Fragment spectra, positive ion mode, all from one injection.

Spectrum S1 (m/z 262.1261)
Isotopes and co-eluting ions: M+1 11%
[262.1267, 675] "C11H20NO6+ (precursor)" | [247.1378, 79] | [244.1147, 83] | [181.1037, 68] | [170.1159, 93] "C9H16NO2+ loss of C2H4O4" | [144.0999, 117] "C7H14NO2+ loss of C4H6O4" | [112.0407, 79] | [86.0600, 69] "C4H8NO+ loss of C7H12O5" | [86.0298, 124] | [85.0279, 836] "C4H5O2+ loss of C7H15NO4" | [60.0806, 1000] "C3H10N+" | [59.0727, 68] | [57.0331, 181] "C3H5O+" | [55.0177, 333] "C3H3O+" | [45.0557, 113] | [44.9973, 117] "CHO2+" | [44.0489, 274] "C2H6N+" | [41.0371, 67].
Result: acylcarnitine; CAR 4:1;O2; C11H19NO6; [M+H]+. Retention time: 134 s. Energy setting: 20.

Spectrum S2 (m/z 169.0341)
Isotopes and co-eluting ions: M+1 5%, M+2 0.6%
[169.0346, 529] "C5H5N4O3+ (precursor)" | [152.0637, 52] | [152.0088, 380] | [141.0396, 737] "C4H5N4O2+ loss of CO" | [126.0293, 80] "C4H4N3O2+ loss of HNCO" | [112.0869, 75] | [96.0292, 56] | [96.0183, 117] "C3H2N3O+ loss of C2H3NO2" | [95.0596, 109] | [70.0397, 224] | [69.9921, 68] "C2NO2+ loss of C3H5N3O" | [69.0080, 107] "C2HN2O+ loss of C3H4N2O2" | [68.0244, 58] | [55.0283, 139] "C2H3N2+ loss of C3H2N2O3" | [53.0379, 60] | [53.0126, 106] "C2HN2+ loss of C3H4N2O3" | [44.0128, 96] "CH2NO+ loss of C4H3N3O2" | [43.0289, 1000].
Result: Tentative: Uric acid (C5H4N4O3, [M+H]+), O=c1[nH]c(=O)c2[nH]c(=O)[nH]c2[nH]1, or a close isomer. Compound class: Organoheterocyclic compounds / Imidazopyrimidines. Retention time: 134 s. Energy setting: 20.

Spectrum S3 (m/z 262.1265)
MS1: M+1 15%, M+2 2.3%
[262.1260, 799] "C11H20NO6+ (precursor)" | [228.0979, 54] | [203.0541, 190] "C8H11O6+ loss of C3H9N" | [185.0438, 66] "C8H9O5+ loss of C3H11NO" | [144.1018, 106] "C7H14NO2+ loss of C4H6O4" | [112.0736, 58] | [103.0387, 63] "C4H7O3+ loss of C7H13NO3" | [85.0273, 910] "C4H5O2+ loss of C7H15NO4" | [70.0271, 63] | [60.0803, 1000] "C3H10N+" | [57.0430, 52] | [57.0337, 81] "C3H5O+" | [56.0494, 91] "C3H6N+" | [55.0174, 246] "C3H3O+" | [53.0382, 54] "C4H5+" | [44.9966, 127] "CHO2+" | [44.0496, 191] "C2H6N+" | [43.0184, 109] "C2H3O+".
Result: Fragments are those of a acylcarnitine. Mass fits CAR 4:1;O2, C11H19NO6, as [M+H]+. Retention time: 134 s. Energy setting: 20.

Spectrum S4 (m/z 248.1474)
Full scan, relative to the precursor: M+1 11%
[248.1458, 212] "C11H22NO5+ (precursor)" | [186.0212, 506] | [166.0875, 157] | [129.1102, 188] | [118.0481, 201] "C4H8NO3+ loss of C7H14O2" | [112.0191, 282] | [110.0989, 172] | [85.0281, 1000] "C4H5O2+ loss of C7H17NO3" | [84.0805, 389] "C5H10N+ loss of C6H12O5" | [69.0333, 157] "C4H5O+ loss of C7H17NO4" | [67.0529, 151] "C5H7+ loss of C6H15NO5" | [60.0806, 632] "C3H10N+ loss of C8H12O5" | [58.9938, 170] | [57.0534, 172] | [57.0321, 269] "C3H5O+ loss of C8H17NO4" | [56.0489, 394] "C3H6N+ loss of C8H16O5" | [45.0337, 365] "C2H5O+" | [43.0181, 444] "C2H3O+".
Result: Lipid: CAR 4:0;O (C11H21NO5, [M+H]+). Retention time: 134 s. Energy setting: 20.

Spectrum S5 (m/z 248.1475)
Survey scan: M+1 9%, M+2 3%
[248.1456, 323] "C11H22NO5+ (precursor)" | [186.0204, 705] | [184.0934, 225] | [158.0253, 225] | [140.0130, 274] | [85.0272, 889] "C4H5O2+ loss of C7H17NO3" | [84.0804, 797] "C5H10N+ loss of C6H12O5" | [60.0807, 1000] "C3H10N+ loss of C8H12O5" | [59.0729, 345] | [58.9946, 274] | [58.0756, 231] | [58.0647, 305] "C3H8N+ loss of C8H14O5" | [57.0326, 480] "C3H5O+ loss of C8H17NO4" | [56.0487, 745] "C3H6N+ loss of C8H16O5" | [56.0206, 215] | [55.0178, 803] "C3H3O+ loss of C8H19NO4" | [43.0182, 969] "C2H3O+" | [42.0334, 283] "C2H4N+".
Result: CAR 4:0;O, C11H21NO5, [M+H]+; acylcarnitine by its class-specific fragments. Retention time: 136 s. Energy setting: 20.

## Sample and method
Organism or sample type: Homo sapiens
MS platform: Bruker TIMS tof MS
Sample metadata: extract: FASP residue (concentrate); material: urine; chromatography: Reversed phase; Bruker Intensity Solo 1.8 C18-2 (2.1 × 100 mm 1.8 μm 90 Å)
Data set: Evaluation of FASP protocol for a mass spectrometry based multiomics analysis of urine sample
